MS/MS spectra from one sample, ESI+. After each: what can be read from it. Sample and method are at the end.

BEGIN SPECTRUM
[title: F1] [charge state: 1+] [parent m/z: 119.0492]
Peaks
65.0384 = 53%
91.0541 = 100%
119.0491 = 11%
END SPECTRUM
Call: The ion is C8H7O+. tR 611 s.
Annotated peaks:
119.0491: C8H7O+ (precursor)
91.0541: C7H7+ (CO lost)
65.0384: C5H5+ (C3H2O lost)

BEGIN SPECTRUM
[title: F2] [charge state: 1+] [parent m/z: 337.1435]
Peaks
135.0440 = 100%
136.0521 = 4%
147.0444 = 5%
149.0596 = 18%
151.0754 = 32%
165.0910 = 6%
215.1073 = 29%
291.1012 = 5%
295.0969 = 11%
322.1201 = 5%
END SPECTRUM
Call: The ion is C21H21O4+. tR 613 s.
Annotated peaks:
295.0969: C18H15O4+ (C3H6 lost)
291.1012: C19H15O3+ (C2H6O lost)
215.1073: C14H15O2+
165.0910: C10H13O2+
151.0754: C9H11O2+
149.0596: C9H9O2+
147.0444: C9H7O2+
135.0440: C8H7O2+

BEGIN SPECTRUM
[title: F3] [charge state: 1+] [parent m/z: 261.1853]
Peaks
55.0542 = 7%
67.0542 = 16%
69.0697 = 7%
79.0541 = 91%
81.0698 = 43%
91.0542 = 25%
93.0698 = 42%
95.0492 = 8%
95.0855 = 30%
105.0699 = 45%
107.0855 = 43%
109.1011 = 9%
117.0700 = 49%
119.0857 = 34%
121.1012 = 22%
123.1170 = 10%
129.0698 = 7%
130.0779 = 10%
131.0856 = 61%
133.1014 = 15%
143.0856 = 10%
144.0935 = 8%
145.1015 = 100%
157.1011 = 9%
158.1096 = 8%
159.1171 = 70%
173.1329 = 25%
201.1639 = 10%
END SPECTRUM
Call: The ion is C17H25O2+. Class: Prenol lipids. tR 618 s.
Annotated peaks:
201.1639: C15H21+ (C2H4O2 lost)
173.1329: C13H17+ (C4H8O2 lost)
159.1171: C12H15+
157.1011: C12H13+
145.1015: C11H13+
143.0856: C11H11+
133.1014: C10H13+
131.0856: C10H11+
129.0698: C10H9+
123.1170: C9H15+
121.1012: C9H13+
119.0857: C9H11+
117.0700: C9H9+
109.1011: C8H13+
107.0855: C8H11+
105.0699: C8H9+
95.0855: C7H11+
95.0492: C6H7O+
93.0698: C7H9+
91.0542: C7H7+
81.0698: C6H9+
79.0541: C6H7+
69.0697: C5H9+
67.0542: C5H7+
55.0542: C4H7+

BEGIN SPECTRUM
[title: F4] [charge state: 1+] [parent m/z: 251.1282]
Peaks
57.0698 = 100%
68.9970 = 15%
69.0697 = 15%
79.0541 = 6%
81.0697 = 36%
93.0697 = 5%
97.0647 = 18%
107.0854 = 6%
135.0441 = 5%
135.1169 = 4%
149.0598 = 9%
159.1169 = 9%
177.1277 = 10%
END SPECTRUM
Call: Likely formula C14H18O4 ([M+H]+, ion C14H19O4+). tR 619 s.
Ranked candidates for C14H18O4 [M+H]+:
3,6-ditert-butylfuro[3,2-b]furan-2,5-dione, CC(C)(C)C1=C2OC(=O)C(C(C)(C)C)=C2OC1=O 0.10
1,4-ditert-butylfuro[3,4-c]furan-3,6-dione, CC(C)(C)C1=C2C(=O)OC(C(C)(C)C)=C2C(=O)O1 0.07
C=CC1(C)COC(=O)C12OC(C(C)CC)=CC2=O 0.06
not listed 0.77
Annotated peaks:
177.1277: C12H17O+ (C2H2O3 lost)
159.1169: C12H15+ (C2H4O4 lost)
149.0598: C9H9O2+
135.1169: C10H15+
135.0441: C8H7O2+
107.0854: C8H11+
97.0647: C6H9O+
93.0697: C7H9+
81.0697: C6H9+
79.0541: C6H7+
69.0697: C5H9+
68.9970: C3HO2+
57.0698: C4H9+

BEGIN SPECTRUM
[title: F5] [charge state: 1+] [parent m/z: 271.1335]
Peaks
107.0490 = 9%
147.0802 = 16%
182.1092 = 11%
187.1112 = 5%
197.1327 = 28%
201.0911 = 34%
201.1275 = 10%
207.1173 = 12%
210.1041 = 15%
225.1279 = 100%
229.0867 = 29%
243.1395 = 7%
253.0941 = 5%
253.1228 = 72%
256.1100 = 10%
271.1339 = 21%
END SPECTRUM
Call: The ion is C17H19O3+. tR 622 s.
Annotated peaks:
271.1339: C17H19O3+ (precursor)
253.1228: C17H17O2+ (H2O lost)
229.0867: C14H13O3+ (C3H6 lost)
225.1279: C16H17O+ (CH2O2 lost)
210.1041: C15H14O+•
207.1173: C16H15+ (CH2O2 + H2O lost)
201.1275: C14H17O+ (C3H2O2 lost)
201.0911: C13H13O2+ (C4H6O lost)
197.1327: C15H17+ (C2H2O3 lost)
187.1112: C13H15O+ (C4H4O2 lost)
182.1092: C14H14+•
147.0802: C10H11O+
107.0490: C7H7O+

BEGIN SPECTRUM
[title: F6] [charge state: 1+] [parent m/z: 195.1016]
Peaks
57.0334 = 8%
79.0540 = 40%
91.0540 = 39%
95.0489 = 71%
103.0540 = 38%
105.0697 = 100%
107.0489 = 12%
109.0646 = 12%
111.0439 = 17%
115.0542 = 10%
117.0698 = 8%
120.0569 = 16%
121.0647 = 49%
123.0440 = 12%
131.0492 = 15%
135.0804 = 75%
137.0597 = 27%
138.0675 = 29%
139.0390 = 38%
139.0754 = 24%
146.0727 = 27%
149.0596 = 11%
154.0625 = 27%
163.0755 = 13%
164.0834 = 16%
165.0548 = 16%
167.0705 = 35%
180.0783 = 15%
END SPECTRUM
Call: The ion is C11H15O3+. tR 631 s.
Annotated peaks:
180.0783: C10H12O3+•
167.0705: C9H11O3+ (C2H4 lost)
165.0548: C9H9O3+ (C2H6 lost)
164.0834: C10H12O2+•
163.0755: C10H11O2+ (CH4O lost)
154.0625: C8H10O3+•
149.0596: C9H9O2+ (C2H6O lost)
146.0727: C10H10O+•
139.0754: C8H11O2+ (C3H4O lost)
139.0390: C7H7O3+ (C4H8 lost)
138.0675: C8H10O2+•
137.0597: C8H9O2+ (C3H6O lost)
135.0804: C9H11O+ (C2H4O2 lost)
131.0492: C9H7O+ (C2H8O2 lost)
123.0440: C7H7O2+ (C4H8O lost)
121.0647: C8H9O+ (C3H6O2 lost)
120.0569: C8H8O+•
117.0698: C9H9+ (C2H6O3 lost)
115.0542: C9H7+ (C2H8O3 lost)
111.0439: C6H7O2+ (C5H8O lost)
109.0646: C7H9O+ (C4H6O2 lost)
107.0489: C7H7O+ (C4H8O2 lost)
105.0697: C8H9+ (C3H6O3 lost)
103.0540: C8H7+ (C3H8O3 lost)
95.0489: C6H7O+
91.0540: C7H7+
79.0540: C6H7+
57.0334: C3H5O+

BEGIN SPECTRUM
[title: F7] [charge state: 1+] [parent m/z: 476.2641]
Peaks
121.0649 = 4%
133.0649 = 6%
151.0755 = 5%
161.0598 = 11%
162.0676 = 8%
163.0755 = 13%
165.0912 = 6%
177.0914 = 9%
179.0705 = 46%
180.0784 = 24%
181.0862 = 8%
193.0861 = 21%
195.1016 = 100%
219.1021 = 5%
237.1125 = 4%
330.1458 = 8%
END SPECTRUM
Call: Likely formula C26H34O7 ([M+NH4]+, ion C26H38NO7+). tR 632 s.
Annotated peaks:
237.1125: C13H17O4+
219.1021: C13H15O3+
195.1016: C11H15O3+
193.0861: C11H13O3+
181.0862: C10H13O3+
180.0784: C10H12O3+•
179.0705: C10H11O3+
177.0914: C11H13O2+
165.0912: C10H13O2+
163.0755: C10H11O2+
161.0598: C10H9O2+
151.0755: C9H11O2+
133.0649: C9H9O+
121.0649: C8H9O+

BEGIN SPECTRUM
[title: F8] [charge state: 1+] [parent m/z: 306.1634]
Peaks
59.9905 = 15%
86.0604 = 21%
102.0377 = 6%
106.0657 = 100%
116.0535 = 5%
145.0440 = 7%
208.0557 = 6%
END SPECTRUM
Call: buprofezin, CC(C)N1C(=O)N(c2ccccc2)CSC1=NC(C)(C)C; C16H23N3OS, [M+H]+. No standard was run. Class: Azolidines. tR 636 s.
Ranked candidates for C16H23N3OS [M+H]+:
buprofezin, CC(C)N1C(=O)N(c2ccccc2)CSC1=NC(C)(C)C 0.97
not listed 0.03
Annotated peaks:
116.0535: C5H10NS+
106.0657: C7H8N+
102.0377: C4H8NS+
86.0604: C4H8NO+
59.9905: CH2NS+

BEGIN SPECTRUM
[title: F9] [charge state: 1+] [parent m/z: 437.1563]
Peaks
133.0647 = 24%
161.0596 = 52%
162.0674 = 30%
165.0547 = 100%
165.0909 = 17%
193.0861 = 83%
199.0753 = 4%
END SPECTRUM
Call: Likely formula C23H26O7 ([M+Na]+, ion C23H26NaO7+). Class: Benzene and substituted derivatives. tR 637 s.
Ranked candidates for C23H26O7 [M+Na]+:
C=CCc1cc(OC)c(OC(C)C(OC(C)=O)c2ccc3c(c2)OCO3)c(OC)c1 0.50
not listed 0.50
Annotated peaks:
199.0753: C13H11O2+
193.0861: C11H13O3+
165.0909: C10H13O2+
165.0547: C9H9O3+
162.0674: C10H10O2+•
161.0596: C10H9O2+
133.0647: C9H9O+

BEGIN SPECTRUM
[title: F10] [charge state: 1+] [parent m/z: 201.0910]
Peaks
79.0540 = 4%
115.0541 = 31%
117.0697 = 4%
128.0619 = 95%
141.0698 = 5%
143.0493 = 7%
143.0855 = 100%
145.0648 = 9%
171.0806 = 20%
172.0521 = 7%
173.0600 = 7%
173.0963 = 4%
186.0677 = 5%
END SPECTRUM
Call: The ion is C13H13O2+. tR 638 s.
Annotated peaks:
173.0963: C12H13O+ (CO lost)
173.0600: C11H9O2+ (C2H4 lost)
171.0806: C12H11O+ (CH2O lost)
145.0648: C10H9O+ (C3H4O lost)
143.0855: C11H11+ (C2H2O2 lost)
143.0493: C10H7O+ (C3H6O lost)
141.0698: C11H9+ (C2H4O2 lost)
128.0619: C10H8+•
117.0697: C9H9+ (C4H4O2 lost)
115.0541: C9H7+ (C4H6O2 lost)
79.0540: C6H7+

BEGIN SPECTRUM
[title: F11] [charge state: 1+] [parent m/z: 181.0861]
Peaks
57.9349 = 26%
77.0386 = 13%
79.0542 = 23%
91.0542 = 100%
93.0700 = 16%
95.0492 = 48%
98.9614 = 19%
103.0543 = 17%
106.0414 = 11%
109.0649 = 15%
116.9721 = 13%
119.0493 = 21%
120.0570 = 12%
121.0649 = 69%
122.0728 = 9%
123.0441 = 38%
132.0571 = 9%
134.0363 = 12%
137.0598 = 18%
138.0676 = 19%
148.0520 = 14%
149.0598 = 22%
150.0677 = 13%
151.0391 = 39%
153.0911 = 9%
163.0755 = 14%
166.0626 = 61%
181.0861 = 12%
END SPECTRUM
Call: The ion is C10H13O3+. May be an in-source fragment. tR 638 s.
Annotated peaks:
181.0861: C10H13O3+ (precursor)
166.0626: C9H10O3+•
163.0755: C10H11O2+ (H2O lost)
153.0911: C9H13O2+ (CO lost)
151.0391: C8H7O3+ (C2H6 lost)
150.0677: C9H10O2+•
149.0598: C9H9O2+ (CH4O lost)
148.0520: C9H8O2+•
138.0676: C8H10O2+•
137.0598: C8H9O2+ (C2H4O lost)
134.0363: C8H6O2+•
123.0441: C7H7O2+ (C3H6O lost)
121.0649: C8H9O+ (C2H4O2 lost)
120.0570: C8H8O+•
119.0493: C8H7O+ (C2H6O2 lost)
109.0649: C7H9O+ (C3H4O2 lost)
106.0414: C7H6O+•
103.0543: C8H7+ (C2H6O3 lost)
95.0492: C6H7O+ (C4H6O2 lost)
93.0700: C7H9+ (C3H4O3 lost)
91.0542: C7H7+ (C3H6O3 lost)
79.0542: C6H7+
77.0386: C6H5+

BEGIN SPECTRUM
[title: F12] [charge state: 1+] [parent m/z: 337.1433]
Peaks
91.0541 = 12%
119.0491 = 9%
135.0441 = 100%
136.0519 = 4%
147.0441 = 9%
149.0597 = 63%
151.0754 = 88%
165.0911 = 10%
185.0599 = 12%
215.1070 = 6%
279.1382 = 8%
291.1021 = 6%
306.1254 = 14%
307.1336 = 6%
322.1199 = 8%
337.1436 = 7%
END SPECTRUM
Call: The ion is C21H21O4+. tR 638 s.
Annotated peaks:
337.1436: C21H21O4+ (precursor)
307.1336: C20H19O3+ (CH2O lost)
306.1254: C20H18O3+•
291.1021: C19H15O3+ (C2H6O lost)
279.1382: C19H19O2+ (C2H2O2 lost)
215.1070: C14H15O2+
185.0599: C12H9O2+
165.0911: C10H13O2+
151.0754: C9H11O2+
149.0597: C9H9O2+
147.0441: C9H7O2+
135.0441: C8H7O2+
119.0491: C8H7O+
91.0541: C7H7+

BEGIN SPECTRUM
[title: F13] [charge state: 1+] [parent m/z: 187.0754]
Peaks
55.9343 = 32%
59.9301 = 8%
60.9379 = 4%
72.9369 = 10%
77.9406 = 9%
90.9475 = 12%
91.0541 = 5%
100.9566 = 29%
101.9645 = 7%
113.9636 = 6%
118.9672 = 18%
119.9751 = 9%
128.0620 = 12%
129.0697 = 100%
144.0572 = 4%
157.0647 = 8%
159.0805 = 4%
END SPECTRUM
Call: The ion is C12H11O2+. tR 638 s.
Annotated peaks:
159.0805: C11H11O+ (CO lost)
157.0647: C11H9O+ (CH2O lost)
129.0697: C10H9+ (C2H2O2 lost)
128.0620: C10H8+•
91.0541: C7H7+ (C5H4O2 lost)

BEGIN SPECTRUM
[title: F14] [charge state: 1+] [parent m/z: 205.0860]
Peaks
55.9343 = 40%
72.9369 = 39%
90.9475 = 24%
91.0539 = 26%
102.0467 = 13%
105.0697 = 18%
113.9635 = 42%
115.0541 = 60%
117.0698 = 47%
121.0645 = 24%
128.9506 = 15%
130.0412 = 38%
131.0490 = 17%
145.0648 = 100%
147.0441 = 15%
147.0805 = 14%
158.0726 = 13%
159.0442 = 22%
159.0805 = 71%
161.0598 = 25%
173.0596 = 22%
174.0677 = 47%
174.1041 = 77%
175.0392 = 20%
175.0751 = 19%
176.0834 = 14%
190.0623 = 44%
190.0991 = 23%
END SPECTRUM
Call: The ion is C12H13O3+. tR 639 s.
Annotated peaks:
190.0623: C11H10O3+•
176.0834: C11H12O2+•
175.0751: C11H11O2+ (CH2O lost)
175.0392: C10H7O3+ (C2H6 lost)
174.0677: C11H10O2+•
173.0596: C11H9O2+ (CH4O lost)
161.0598: C10H9O2+ (C2H4O lost)
159.0805: C11H11O+ (CH2O2 lost)
159.0442: C10H7O2+ (C2H6O lost)
158.0726: C11H10O+•
147.0805: C10H11O+ (C2H2O2 lost)
147.0441: C9H7O2+ (C3H6O lost)
145.0648: C10H9O+ (C2H4O2 lost)
131.0490: C9H7O+ (C3H6O2 lost)
130.0412: C9H6O+•
121.0645: C8H9O+ (C4H4O2 lost)
117.0698: C9H9+ (C3H4O3 lost)
115.0541: C9H7+ (C3H6O3 lost)
105.0697: C8H9+
102.0467: C8H6+•
91.0539: C7H7+

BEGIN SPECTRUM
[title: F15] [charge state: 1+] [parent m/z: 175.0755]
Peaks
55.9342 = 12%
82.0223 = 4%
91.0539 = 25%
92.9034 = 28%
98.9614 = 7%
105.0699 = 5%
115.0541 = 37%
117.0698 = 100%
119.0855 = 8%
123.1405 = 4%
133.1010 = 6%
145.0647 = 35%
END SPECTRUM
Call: The ion is C11H11O2+. May be an in-source fragment of F14. tR 640 s.
Annotated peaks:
145.0647: C10H9O+ (CH2O lost)
119.0855: C9H11+ (C2O2 lost)
117.0698: C9H9+ (C2H2O2 lost)
115.0541: C9H7+ (C2H4O2 lost)
105.0699: C8H9+ (C3H2O2 lost)
91.0539: C7H7+ (C4H4O2 lost)

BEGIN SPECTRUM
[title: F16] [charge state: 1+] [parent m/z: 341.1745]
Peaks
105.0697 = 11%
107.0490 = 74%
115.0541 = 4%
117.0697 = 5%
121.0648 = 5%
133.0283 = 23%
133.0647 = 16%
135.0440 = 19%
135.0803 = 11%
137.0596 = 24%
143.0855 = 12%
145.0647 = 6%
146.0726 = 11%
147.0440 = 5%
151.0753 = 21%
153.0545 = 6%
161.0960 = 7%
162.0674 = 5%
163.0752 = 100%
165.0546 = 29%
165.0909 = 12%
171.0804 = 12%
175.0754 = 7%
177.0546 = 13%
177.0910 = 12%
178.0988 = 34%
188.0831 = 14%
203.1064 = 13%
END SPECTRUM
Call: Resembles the [M+H-H2O]+ spectrum of 4-[(1S,2S)-1-hydroxy-2-[2-methoxy-4-[(E)-prop-1-enyl]phenoxy]propyl]-2-methoxyphenol (CC=Cc1ccc(OC(C)C(O)c2ccc(O)c(OC)c2)c(OC)c1, m/z 327.1591); the precursor differs by +CH2. (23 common, 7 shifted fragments) That gives C21H25O4+. The link is tentative. tR 640 s.
Annotated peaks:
203.1064: C13H15O2+
188.0831: C12H12O2+•
178.0988: C11H14O2+•
177.0910: C11H13O2+
175.0754: C11H11O2+
171.0804: C12H11O+
165.0909: C10H13O2+
163.0752: C10H11O2+
161.0960: C11H13O+
151.0753: C9H11O2+
146.0726: C10H10O+•
145.0647: C10H9O+
143.0855: C11H11+
137.0596: C8H9O2+
135.0803: C9H11O+
133.0647: C9H9O+
121.0648: C8H9O+
117.0697: C9H9+
115.0541: C9H7+
107.0490: C7H7O+
105.0697: C8H9+

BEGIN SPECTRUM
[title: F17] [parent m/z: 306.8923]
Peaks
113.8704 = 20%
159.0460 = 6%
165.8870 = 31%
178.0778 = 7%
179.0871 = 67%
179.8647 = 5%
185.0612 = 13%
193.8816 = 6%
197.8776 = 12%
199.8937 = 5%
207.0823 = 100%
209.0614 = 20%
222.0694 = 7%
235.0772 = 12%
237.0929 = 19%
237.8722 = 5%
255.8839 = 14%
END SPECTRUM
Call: No confident match or formula. tR 643 s.

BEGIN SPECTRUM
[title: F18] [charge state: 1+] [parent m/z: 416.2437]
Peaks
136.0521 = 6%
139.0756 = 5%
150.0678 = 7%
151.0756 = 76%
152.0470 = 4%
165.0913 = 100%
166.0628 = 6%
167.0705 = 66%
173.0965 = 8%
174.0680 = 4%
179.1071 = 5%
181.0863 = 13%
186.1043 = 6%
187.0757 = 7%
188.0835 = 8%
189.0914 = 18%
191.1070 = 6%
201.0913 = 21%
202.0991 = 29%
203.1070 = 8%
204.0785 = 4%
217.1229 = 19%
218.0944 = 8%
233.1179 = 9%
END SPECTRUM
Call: The ion is C24H34NO5+. tR 646 s.
Annotated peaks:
233.1179: C14H17O3+
217.1229: C14H17O2+
203.1070: C13H15O2+
202.0991: C13H14O2+•
201.0913: C13H13O2+
191.1070: C12H15O2+
189.0914: C12H13O2+
187.0757: C12H11O2+
181.0863: C10H13O3+
179.1071: C11H15O2+
173.0965: C12H13O+
167.0705: C9H11O3+
165.0913: C10H13O2+
151.0756: C9H11O2+
139.0756: C8H11O2+

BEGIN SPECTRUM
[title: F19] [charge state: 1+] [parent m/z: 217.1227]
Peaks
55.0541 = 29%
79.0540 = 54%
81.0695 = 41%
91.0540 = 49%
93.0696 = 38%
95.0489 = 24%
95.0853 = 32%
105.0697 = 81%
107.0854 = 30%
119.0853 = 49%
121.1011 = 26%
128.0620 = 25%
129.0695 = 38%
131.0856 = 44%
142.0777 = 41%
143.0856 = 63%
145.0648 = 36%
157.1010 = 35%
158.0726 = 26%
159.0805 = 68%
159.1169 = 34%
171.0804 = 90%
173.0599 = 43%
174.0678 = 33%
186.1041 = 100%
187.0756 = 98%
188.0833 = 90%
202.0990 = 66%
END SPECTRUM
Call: The ion is C14H17O2+. Possibly an in-source product of F18. tR 646 s.
Annotated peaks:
202.0990: C13H14O2+•
188.0833: C12H12O2+•
187.0756: C12H11O2+ (C2H6 lost)
186.1041: C13H14O+•
174.0678: C11H10O2+•
173.0599: C11H9O2+ (C3H8 lost)
171.0804: C12H11O+ (C2H6O lost)
159.1169: C12H15+ (C2H2O2 lost)
159.0805: C11H11O+ (C3H6O lost)
158.0726: C11H10O+•
157.1010: C12H13+ (C2H4O2 lost)
145.0648: C10H9O+ (C4H8O lost)
143.0856: C11H11+ (C3H6O2 lost)
142.0777: C11H10+•
131.0856: C10H11+ (C4H6O2 lost)
129.0695: C10H9+ (C4H8O2 lost)
128.0620: C10H8+•
121.1011: C9H13+ (C5H4O2 lost)
119.0853: C9H11+ (C5H6O2 lost)
107.0854: C8H11+
105.0697: C8H9+
95.0853: C7H11+
95.0489: C6H7O+
93.0696: C7H9+
91.0540: C7H7+
81.0695: C6H9+
79.0540: C6H7+
55.0541: C4H7+

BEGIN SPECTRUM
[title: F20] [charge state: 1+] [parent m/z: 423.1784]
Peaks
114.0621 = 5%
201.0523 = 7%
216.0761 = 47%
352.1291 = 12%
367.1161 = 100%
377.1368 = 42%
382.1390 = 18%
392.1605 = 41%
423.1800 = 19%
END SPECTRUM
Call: The ion is C23H28NaO6+. Another ion of the same compound would help confirm this. tR 649 s.
Annotated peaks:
423.1800: C23H28NaO6+ (precursor)
382.1390: C20H23NaO6+•
377.1368: C21H22NaO5+ (C2H6O lost)
367.1161: C19H20NaO6+ (C4H8 lost)
216.0761: C11H13NaO3+•
201.0523: C10H10NaO3+

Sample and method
Organism or sample type: Piper
MS platform: Orbitrap ID-X
Preparation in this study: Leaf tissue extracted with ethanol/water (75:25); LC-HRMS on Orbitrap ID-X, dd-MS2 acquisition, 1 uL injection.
Extract: ethanol/water 75:25
Material: leaf
Method: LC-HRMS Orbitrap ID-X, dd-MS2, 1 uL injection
Data set: Piper Plants LC-HRMS Screening
Repository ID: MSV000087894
